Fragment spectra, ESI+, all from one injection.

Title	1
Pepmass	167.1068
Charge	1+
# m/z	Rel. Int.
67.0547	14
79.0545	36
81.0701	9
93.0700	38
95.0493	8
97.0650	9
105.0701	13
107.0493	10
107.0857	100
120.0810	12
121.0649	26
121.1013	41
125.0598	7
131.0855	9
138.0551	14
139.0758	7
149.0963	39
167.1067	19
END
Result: Level 4: C10H15O2+. Retention time: 8.8 min.

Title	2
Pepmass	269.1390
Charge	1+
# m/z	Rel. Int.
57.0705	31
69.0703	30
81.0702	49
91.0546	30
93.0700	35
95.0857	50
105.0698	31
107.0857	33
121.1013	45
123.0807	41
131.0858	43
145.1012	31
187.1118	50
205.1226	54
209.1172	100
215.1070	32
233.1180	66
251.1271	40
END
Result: C14H21O5+; most likely C14H20O5 as [M+H]+. No structure assigned. Confidence 0.79. Retention time: 8.8 min.
Candidates for C14H20O5 [M+H]+, with the chance of each: CC1CCC2CC(=O)OC3OC4(C)CCC1C23OO4 (0.18); CC1CCC2C(C)C(=O)OC3OC4CCC1C32OO4 (0.05); CC1C(=O)OC2OC3(C)CCC4CCCC1C42OO3 (0.04); CC1CCC2C(C)C(=O)OC3OC4(C)CC1C32OO4 (0.04); 3,4-dimethyl-5-carboxyethyl-2-furanpentanoic acid, Cc1c(CCCCC(=O)O)oc(CCC(=O)O)c1C (0.04); not listed (0.65)

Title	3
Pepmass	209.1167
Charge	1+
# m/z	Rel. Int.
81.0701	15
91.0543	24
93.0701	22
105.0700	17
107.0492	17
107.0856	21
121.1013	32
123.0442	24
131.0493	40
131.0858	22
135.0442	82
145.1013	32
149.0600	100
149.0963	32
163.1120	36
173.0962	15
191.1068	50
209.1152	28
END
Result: Fragment formulas: 191.1068 C12H15O2+, 149.0600 C9H9O2+, 135.0442 C8H7O2+. Ion formula C12H17O3+; adduct and structure open. Confidence 0.92. Retention time: 8.8 min.

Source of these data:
Species: Homo sapiens
Instrument: Q Exactive
Clinical group: healthy
Method: C18 positive ESI, Q Exactive
Extract: methanol
Material: urine
Title: Amerindians UrbanizationGradient
Tags: feces, urine, skin, urban
